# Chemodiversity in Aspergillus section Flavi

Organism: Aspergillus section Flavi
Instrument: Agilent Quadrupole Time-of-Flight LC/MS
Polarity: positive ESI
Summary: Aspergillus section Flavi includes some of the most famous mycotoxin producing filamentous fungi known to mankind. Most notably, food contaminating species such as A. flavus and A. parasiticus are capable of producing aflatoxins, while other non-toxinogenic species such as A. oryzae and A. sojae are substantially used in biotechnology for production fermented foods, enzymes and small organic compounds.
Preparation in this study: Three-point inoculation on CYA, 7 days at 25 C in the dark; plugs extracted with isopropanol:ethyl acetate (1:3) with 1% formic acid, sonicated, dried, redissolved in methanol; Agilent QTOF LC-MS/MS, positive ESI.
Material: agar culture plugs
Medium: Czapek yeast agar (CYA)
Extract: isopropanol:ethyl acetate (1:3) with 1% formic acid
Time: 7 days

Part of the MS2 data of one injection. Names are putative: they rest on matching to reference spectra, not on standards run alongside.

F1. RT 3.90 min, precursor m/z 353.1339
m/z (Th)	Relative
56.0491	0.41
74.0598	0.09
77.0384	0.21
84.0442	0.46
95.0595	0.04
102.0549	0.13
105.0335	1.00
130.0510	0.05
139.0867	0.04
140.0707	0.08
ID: Likely formula C16H20N2O7 ([M+H]+, ion C16H21N2O7+). Class: Carboxylic acids and derivatives. Confidence 0.99.
Structure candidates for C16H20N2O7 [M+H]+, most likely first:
  CC(OC(=O)c1ccccc1)C(NC(=O)CCC(N)C(=O)O)C(=O)O (in silico) (0.07)
  CC(O)C(NC(=O)CCC(NC(=O)c1ccccc1)C(=O)O)C(=O)O (in silico) (0.03)
  something else (0.90)
Assigned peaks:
  140.0707 C7H10NO2+
  105.0335 C7H5O+
  102.0549 C4H8NO2+
  84.0442 C4H6NO+
  77.0384 C6H5+
  74.0598 C3H8NO+
  56.0491 C3H6N+

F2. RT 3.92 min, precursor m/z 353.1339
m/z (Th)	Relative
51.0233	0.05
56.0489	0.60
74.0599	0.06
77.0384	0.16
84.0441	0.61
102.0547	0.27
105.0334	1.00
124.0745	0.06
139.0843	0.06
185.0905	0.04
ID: Likely formula C16H20N2O7 ([M+H]+, ion C16H21N2O7+). Class: Carboxylic acids and derivatives. Confidence 0.98.
Structure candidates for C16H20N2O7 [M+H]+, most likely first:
  CC(OC(=O)c1ccccc1)C(NC(=O)CCC(N)C(=O)O)C(=O)O (in silico) (0.07)
  CC(O)C(NC(=O)CCC(NC(=O)c1ccccc1)C(=O)O)C(=O)O (in silico) (0.03)
  something else (0.90)
Assigned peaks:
  124.0745 C7H10NO+
  105.0334 C7H5O+
  102.0547 C4H8NO2+
  84.0441 C4H6NO+
  77.0384 C6H5+
  74.0599 C3H8NO+
  56.0489 C3H6N+
  51.0233 C4H3+

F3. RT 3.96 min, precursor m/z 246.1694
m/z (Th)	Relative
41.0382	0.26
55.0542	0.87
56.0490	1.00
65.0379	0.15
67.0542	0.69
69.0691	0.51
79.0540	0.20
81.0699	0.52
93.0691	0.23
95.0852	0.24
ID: Composition C12H24NO4+; not identified further. Class: Carboxylic acids and derivatives. Confidence 1.00.
Assigned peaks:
  95.0852 C7H11+ (loss of C5H13NO4)
  93.0691 C7H9+ (loss of C5H15NO4)
  81.0699 C6H9+ (loss of C6H15NO4)
  79.0540 C6H7+ (loss of C6H17NO4)
  69.0691 C5H9+ (loss of C7H15NO4)
  67.0542 C5H7+ (loss of C7H17NO4)
  65.0379 C5H5+ (loss of C7H19NO4)
  56.0490 C3H6N+ (loss of C9H18O4)
  55.0542 C4H7+ (loss of C8H17NO4)
  41.0382 C3H5+

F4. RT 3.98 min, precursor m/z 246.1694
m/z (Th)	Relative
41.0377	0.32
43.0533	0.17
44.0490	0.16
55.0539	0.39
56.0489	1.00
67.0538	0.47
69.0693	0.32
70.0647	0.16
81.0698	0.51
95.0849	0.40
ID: Composition C12H24NO4+; not identified further. Class: Carboxylic acids and derivatives. Confidence 1.00.
Assigned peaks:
  95.0849 C7H11+ (loss of C5H13NO4)
  81.0698 C6H9+ (loss of C6H15NO4)
  70.0647 C4H8N+ (loss of C8H16O4)
  69.0693 C5H9+ (loss of C7H15NO4)
  67.0538 C5H7+ (loss of C7H17NO4)
  56.0489 C3H6N+ (loss of C9H18O4)
  55.0539 C4H7+ (loss of C8H17NO4)
  44.0490 C2H6N+
  43.0533 C3H7+
  41.0377 C3H5+

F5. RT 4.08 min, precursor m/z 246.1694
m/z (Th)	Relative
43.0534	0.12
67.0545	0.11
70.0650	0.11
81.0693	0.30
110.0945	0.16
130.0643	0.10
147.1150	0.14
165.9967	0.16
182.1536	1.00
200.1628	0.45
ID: Composition C12H24NO4+; not identified further. Confidence 0.98.
Assigned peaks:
  182.1536 C11H20NO+ (loss of CH2O2 + H2O)
  130.0643 C9H8N+ (loss of C3H16O4)
  81.0693 C6H9+ (loss of C6H15NO4)
  70.0650 C4H8N+ (loss of C8H16O4)
  67.0545 C5H7+ (loss of C7H17NO4)
  43.0534 C3H7+

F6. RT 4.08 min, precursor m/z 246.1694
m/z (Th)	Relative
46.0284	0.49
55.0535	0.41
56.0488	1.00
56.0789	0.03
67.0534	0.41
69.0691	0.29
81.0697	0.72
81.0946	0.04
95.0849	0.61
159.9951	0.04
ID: Composition C12H24NO4+; not identified further. Class: Carboxylic acids and derivatives. Confidence 1.00.
Assigned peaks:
  95.0849 C7H11+ (loss of C5H13NO4)
  81.0697 C6H9+ (loss of C6H15NO4)
  69.0691 C5H9+ (loss of C7H15NO4)
  67.0534 C5H7+ (loss of C7H17NO4)
  56.0488 C3H6N+ (loss of C9H18O4)
  55.0535 C4H7+ (loss of C8H17NO4)
  46.0284 CH4NO+

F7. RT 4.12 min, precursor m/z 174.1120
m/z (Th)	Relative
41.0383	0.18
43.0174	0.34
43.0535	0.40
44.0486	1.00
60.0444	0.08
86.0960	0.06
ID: [M+H]+ of N-acetyl-l-leucine (C8H15NO3); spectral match. CC(O)=NC(CC(C)C)C(=O)O A positional isomer or stereoisomer could give the same spectrum.
Assigned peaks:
  86.0960 C5H12N+ (loss of C3H4O3)
  44.0486 C2H6N+ (loss of C6H10O3)
  43.0535 C3H7+ (loss of C5H9NO3)
  43.0174 C2H3O+ (loss of C6H13NO2)
  41.0383 C3H5+ (loss of C5H11NO3)

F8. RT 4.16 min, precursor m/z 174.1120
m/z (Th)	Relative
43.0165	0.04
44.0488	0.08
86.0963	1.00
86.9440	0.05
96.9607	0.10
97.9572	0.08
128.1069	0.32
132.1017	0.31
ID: C8H15NO3, seen as [M+H]+. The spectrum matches N-acetyl-l-leucine, CC(O)=NC(CC(C)C)C(=O)O (MSI level 2). The spectrum does not separate it from N-Acetyl-D-allo-isoleucine (CCC(C)C(N=C(C)O)C(=O)O).
Assigned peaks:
  132.1017 C6H14NO2+ (loss of C2H2O)
  128.1069 C7H14NO+ (loss of CH2O2)
  86.0963 C5H12N+ (loss of C3H4O3)
  44.0488 C2H6N+ (loss of C6H10O3)

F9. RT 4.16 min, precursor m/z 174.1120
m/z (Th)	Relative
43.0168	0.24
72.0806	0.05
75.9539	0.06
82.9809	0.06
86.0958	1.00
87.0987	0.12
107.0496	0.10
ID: Likely formula C8H15NO3 ([M+H]+, ion C8H16NO3+). Class: Carboxylic acids and derivatives. Confidence 0.97.
Structure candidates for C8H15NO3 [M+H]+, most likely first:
  N-acetyl-l-leucine, CC(=O)NC(CC(C)C)C(=O)O (0.31)
  N-Acetyl-allo-isoleucine, CCC(C)C(NC(C)=O)C(=O)O (0.05)
  N-acetyl-d-norleucine, CCCCC(NC(C)=O)C(=O)O (0.03)
  something else (0.61)
Assigned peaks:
  107.0496 C7H7O+ (loss of CH9NO2)
  86.0958 C5H12N+ (loss of C3H4O3)
  72.0806 C4H10N+ (loss of C4H6O3)
  43.0168 C2H3O+ (loss of C6H13NO2)

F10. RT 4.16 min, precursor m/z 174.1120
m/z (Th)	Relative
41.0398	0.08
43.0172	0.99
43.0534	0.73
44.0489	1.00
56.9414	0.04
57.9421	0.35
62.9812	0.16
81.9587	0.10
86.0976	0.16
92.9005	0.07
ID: Putatively N-acetyl-l-leucine (C8H15NO3, [M+H]+): CC(O)=NC(CC(C)C)C(=O)O Isomers are not excluded. Class: Organic acids and derivatives / Carboxylic acids and derivatives.
Assigned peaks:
  44.0489 C2H6N+ (loss of C6H10O3)
  43.0534 C3H7+ (loss of C5H9NO3)
  43.0172 C2H3O+ (loss of C6H13NO2)

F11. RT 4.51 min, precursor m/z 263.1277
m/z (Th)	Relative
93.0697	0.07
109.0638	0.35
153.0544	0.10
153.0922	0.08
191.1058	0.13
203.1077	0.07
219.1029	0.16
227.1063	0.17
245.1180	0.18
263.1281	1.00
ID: Composition C15H19O4+; not identified further. Confidence 1.00.
Assigned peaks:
  263.1281 C15H19O4+ (precursor)
  227.1063 C15H15O2+ (loss of 2 H2O)
  191.1058 C12H15O2+ (loss of C3H4O2)
  153.0544 C8H9O3+ (loss of C7H10O)
  109.0638 C7H9O+ (loss of C8H10O3)
  93.0697 C7H9+ (loss of C8H10O4)

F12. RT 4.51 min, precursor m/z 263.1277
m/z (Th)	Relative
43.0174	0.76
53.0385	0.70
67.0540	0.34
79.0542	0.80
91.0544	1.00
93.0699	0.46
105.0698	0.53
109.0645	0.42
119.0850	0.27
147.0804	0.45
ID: Composition C15H19O4+; not identified further. Confidence 1.00.
Assigned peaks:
  147.0804 C10H11O+ (loss of C5H8O3)
  119.0850 C9H11+ (loss of C6H8O4)
  109.0645 C7H9O+ (loss of C8H10O3)
  105.0698 C8H9+ (loss of C7H10O4)
  93.0699 C7H9+ (loss of C8H10O4)
  91.0544 C7H7+ (loss of C8H12O4)
  79.0542 C6H7+ (loss of C9H12O4)
  67.0540 C5H7+ (loss of C10H12O4)
  53.0385 C4H5+
  43.0174 C2H3O+

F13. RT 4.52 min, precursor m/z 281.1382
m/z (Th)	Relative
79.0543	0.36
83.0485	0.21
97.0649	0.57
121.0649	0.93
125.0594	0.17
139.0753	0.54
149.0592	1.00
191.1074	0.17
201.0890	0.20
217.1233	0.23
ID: Likely formula C15H20O5 ([M+H]+, ion C15H21O5+). Confidence 0.92.
Assigned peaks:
  149.0592 C9H9O2+ (loss of C6H12O3)
  139.0753 C8H11O2+ (loss of C7H10O3)
  125.0594 C7H9O2+ (loss of C8H12O3)
  121.0649 C8H9O+ (loss of C7H12O4)
  97.0649 C6H9O+ (loss of C9H12O4)
  83.0485 C5H7O+ (loss of C10H14O4)
  79.0543 C6H7+

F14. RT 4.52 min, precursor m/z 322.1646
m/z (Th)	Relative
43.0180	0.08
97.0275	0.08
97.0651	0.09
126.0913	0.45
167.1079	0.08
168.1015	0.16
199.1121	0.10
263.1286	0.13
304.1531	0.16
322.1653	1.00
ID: Best ion formula, uncertain: C17H24NO5+. Confidence 0.84.
Structure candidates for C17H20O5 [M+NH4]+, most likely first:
  Bigelovin, C=C1C(=O)OC2CC(C)C3C=CC(=O)C3(C)C(OC(C)=O)C12 (0.25)
  C=C1C(=O)OC2C1C(OC(C)=O)CC(C)C1=CCC(=O)C12C (0.10)
  Matricarin, CC(=O)OC1CC(C)=C2C(=O)C=C(C)C2C2OC(=O)C(C)C12 (0.05)
  something else (0.60)
Assigned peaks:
  322.1653 C17H24NO5+ (precursor)
  304.1531 C17H22NO4+ (loss of H2O)
  199.1121 C14H15O+ (loss of C3H9NO4)
  168.1015 C9H14NO2+ (loss of C8H10O3)
  126.0913 C7H12NO+ (loss of C10H12O4)
  97.0651 C6H9O+
  97.0275 C5H5O2+
  43.0180 C2H3O+

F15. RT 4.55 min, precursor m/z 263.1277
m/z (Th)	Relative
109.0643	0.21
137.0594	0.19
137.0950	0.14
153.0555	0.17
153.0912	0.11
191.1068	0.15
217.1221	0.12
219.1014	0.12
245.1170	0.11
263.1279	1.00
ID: Composition C15H19O4+; not identified further. Confidence 1.00.
Assigned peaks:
  263.1279 C15H19O4+ (precursor)
  245.1170 C15H17O3+ (loss of H2O)
  219.1014 C13H15O3+ (loss of C2H4O)
  217.1221 C14H17O2+ (loss of CH2O2)
  191.1068 C12H15O2+ (loss of C3H4O2)
  153.0912 C9H13O2+ (loss of C6H6O2)
  137.0950 C9H13O+ (loss of C6H6O3)
  137.0594 C8H9O2+ (loss of C7H10O2)
  109.0643 C7H9O+ (loss of C8H10O3)

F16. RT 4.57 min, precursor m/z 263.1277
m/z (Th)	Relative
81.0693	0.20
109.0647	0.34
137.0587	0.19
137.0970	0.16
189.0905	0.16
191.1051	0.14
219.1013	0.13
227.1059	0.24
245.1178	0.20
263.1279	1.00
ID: Composition C15H19O4+; not identified further. Confidence 1.00.
Structure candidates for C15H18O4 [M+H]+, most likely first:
  Helenalin, C=C1C(=O)OC2CC(C)C3C=CC(=O)C3(C)C(O)C12 (0.12)
  something else (0.88)
Assigned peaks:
  263.1279 C15H19O4+ (precursor)
  227.1059 C15H15O2+ (loss of 2 H2O)
  219.1013 C13H15O3+ (loss of C2H4O)
  189.0905 C12H13O2+ (loss of C3H6O2)
  137.0587 C8H9O2+ (loss of C7H10O2)
  109.0647 C7H9O+ (loss of C8H10O3)
  81.0693 C6H9+ (loss of C9H10O4)

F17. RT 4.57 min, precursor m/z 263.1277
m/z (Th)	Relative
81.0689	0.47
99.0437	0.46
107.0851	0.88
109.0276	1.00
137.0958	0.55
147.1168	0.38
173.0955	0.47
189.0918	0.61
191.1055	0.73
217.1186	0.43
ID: Likely formula C15H18O4 ([M+H]+, ion C15H19O4+). Confidence 0.92.
Assigned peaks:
  191.1055 C12H15O2+ (loss of C3H4O2)
  173.0955 C12H13O+ (loss of C3H6O3)
  147.1168 C11H15+ (loss of C4H4O4)
  137.0958 C9H13O+ (loss of C6H6O3)
  109.0276 C6H5O2+ (loss of C9H14O2)
  107.0851 C8H11+ (loss of C7H8O4)
  99.0437 C5H7O2+ (loss of C10H12O2)
  81.0689 C6H9+ (loss of C9H10O4)

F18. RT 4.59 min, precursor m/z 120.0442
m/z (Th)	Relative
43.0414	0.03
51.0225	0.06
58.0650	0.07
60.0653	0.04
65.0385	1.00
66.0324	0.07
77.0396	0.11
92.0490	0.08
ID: Composition C7H6NO+; not identified further. Confidence 1.00.
Assigned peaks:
  92.0490 C6H6N+ (loss of CO)
  65.0385 C5H5+ (loss of C2HNO)
  51.0225 C4H3+ (loss of C3H3NO)

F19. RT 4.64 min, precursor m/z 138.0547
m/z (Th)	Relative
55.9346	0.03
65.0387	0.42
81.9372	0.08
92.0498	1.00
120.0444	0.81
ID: Composition C7H8NO2+; not identified further. Class: Benzene and substituted derivatives. Confidence 1.00.
Assigned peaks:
  120.0444 C7H6NO+ (loss of H2O)
  92.0498 C6H6N+ (loss of CH2O2)
  65.0387 C5H5+ (loss of C2H3NO2)

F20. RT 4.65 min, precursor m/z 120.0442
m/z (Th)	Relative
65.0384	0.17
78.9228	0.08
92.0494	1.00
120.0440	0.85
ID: Likely formula C7H5NO ([M+H]+, ion C7H6NO+). Confidence 0.99.
Structure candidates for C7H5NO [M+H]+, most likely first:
  2-Hydroxybenzonitrile, N#Cc1ccccc1O (0.48)
  4-Hydroxybenzonitrile, N#Cc1ccc(O)cc1 (0.15)
  Anthranil, c1ccc2nocc2c1 (0.05)
  something else (0.32)
Assigned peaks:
  120.0440 C7H6NO+ (precursor)
  92.0494 C6H6N+ (loss of CO)
  65.0384 C5H5+ (loss of C2HNO)

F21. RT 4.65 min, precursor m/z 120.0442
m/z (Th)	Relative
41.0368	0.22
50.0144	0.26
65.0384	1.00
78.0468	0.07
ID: Composition C7H6NO+; not identified further. Confidence 0.94.
Assigned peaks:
  65.0384 C5H5+ (loss of C2HNO)
  50.0144 C4H2+•

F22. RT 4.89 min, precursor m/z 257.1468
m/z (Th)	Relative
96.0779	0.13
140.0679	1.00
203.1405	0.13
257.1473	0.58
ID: Composition C10H22N2NaO4+; not identified further. Class: Carboxylic acids and derivatives. Confidence 0.96.
Assigned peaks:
  257.1473 C10H22N2NaO4+ (precursor)
  140.0679 C5H11NNaO2+ (loss of C5H11NO2)
  96.0779 C4H11NNa+ (loss of C6H11NO4)

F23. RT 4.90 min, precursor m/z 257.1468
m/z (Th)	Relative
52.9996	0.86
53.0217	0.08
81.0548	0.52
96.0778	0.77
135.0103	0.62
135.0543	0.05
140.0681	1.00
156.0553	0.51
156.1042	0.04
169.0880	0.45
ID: Composition C10H22N2NaO4+; not identified further. Confidence 0.94.
Assigned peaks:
  140.0681 C5H11NNaO2+ (loss of C5H11NO2)
  96.0778 C4H11NNa+ (loss of C6H11NO4)
  52.9996 CH2NaO+

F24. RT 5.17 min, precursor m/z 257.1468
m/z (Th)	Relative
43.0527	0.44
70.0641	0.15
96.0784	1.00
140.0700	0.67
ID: Composition C10H22N2NaO4+; not identified further. Confidence 0.99.
Assigned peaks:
  140.0700 C7H10NO2+ (loss of C3H12NNaO2)
  96.0784 C4H11NNa+ (loss of C6H11NO4)
  70.0641 C4H8N+ (loss of C6H14NNaO4)

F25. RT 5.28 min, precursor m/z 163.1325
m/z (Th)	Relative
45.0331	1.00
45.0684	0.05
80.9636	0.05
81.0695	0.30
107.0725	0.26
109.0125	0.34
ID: Likely formula C8H18O3 ([M+H]+, ion C8H19O3+). Confidence 0.90.
Structure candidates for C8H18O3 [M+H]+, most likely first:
  CC(O)CCOCCC(C)O (0.07)
  CCOCCC(O)CC(C)O (in silico) (0.03)
  something else (0.90)
Assigned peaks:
  81.0695 C6H9+ (loss of C2H10O3)
  45.0331 C2H5O+ (loss of C6H14O2)

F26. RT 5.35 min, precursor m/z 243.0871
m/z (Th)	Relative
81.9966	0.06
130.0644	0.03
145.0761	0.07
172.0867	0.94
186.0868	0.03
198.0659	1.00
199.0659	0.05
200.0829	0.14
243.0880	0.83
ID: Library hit: lumichrome; C12H10N4O2; [M+H]+; Cc1cc2nc3[nH]c(=O)[nH]c(=O)c3nc2cc1C. A positional isomer or stereoisomer could give the same spectrum.
Assigned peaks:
  243.0880 C12H11N4O2+ (precursor)
  198.0659 C11H8N3O+ (loss of CH3NO)
  172.0867 C10H10N3+ (loss of C2HNO2)

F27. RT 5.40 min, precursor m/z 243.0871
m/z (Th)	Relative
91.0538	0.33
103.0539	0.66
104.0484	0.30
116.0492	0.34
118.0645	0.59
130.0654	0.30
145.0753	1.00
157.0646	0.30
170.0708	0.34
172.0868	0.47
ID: lumichrome, C12H10N4O2, [M+H]+, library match (level 2). SMILES Cc1cc2nc3[nH]c(=O)[nH]c(=O)c3nc2cc1C. Compound class: Organoheterocyclic compounds / Pteridines and derivatives.
Assigned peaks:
  172.0868 C10H10N3+ (loss of C2HNO2)
  170.0708 C10H8N3+ (loss of C2H3NO2)
  145.0753 C9H9N2+ (loss of C3H2N2O2)
  130.0654 C9H8N+ (loss of C3H3N3O2)
  118.0645 C8H8N+ (loss of C4H3N3O2)
  116.0492 C8H6N+ (loss of C4H5N3O2)
  104.0484 C7H6N+ (loss of C5H5N3O2)
  103.0539 C8H7+ (loss of C4H4N4O2)
  91.0538 C7H7+ (loss of C5H4N4O2)

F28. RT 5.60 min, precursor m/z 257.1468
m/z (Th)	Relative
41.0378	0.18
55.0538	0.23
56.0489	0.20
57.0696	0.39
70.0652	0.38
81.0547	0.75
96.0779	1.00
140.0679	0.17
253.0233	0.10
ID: Composition C10H22N2NaO4+; not identified further. Confidence 0.94.
Structure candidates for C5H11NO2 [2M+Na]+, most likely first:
  VALINE, CC(C)C(N)C(=O)O (0.16)
  Norvaline, CCCC(N)C(=O)O (0.03)
  something else (0.81)
Assigned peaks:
  140.0679 C5H11NNaO2+ (loss of C5H11NO2)
  96.0779 C4H11NNa+ (loss of C6H11NO4)
  70.0652 C4H8N+ (loss of C6H14NNaO4)
  57.0696 C4H9+
  56.0489 C3H6N+
  55.0538 C4H7+
  41.0378 C3H5+

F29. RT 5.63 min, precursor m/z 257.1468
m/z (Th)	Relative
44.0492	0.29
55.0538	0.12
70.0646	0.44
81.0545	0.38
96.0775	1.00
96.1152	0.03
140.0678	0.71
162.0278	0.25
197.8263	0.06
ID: Composition C10H22N2NaO4+; not identified further. Confidence 0.94.
Assigned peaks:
  140.0678 C5H11NNaO2+ (loss of C5H11NO2)
  96.0775 C4H11NNa+ (loss of C6H11NO4)
  70.0646 C4H8N+ (loss of C6H14NNaO4)
  55.0538 C4H7+
  44.0492 C2H6N+

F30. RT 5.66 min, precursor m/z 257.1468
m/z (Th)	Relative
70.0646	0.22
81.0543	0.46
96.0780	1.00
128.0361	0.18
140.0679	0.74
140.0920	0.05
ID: Composition C10H22N2NaO4+; not identified further. Confidence 0.94.
Assigned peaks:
  140.0679 C5H11NNaO2+ (loss of C5H11NO2)
  96.0780 C4H11NNa+ (loss of C6H11NO4)
  70.0646 C4H8N+ (loss of C6H14NNaO4)
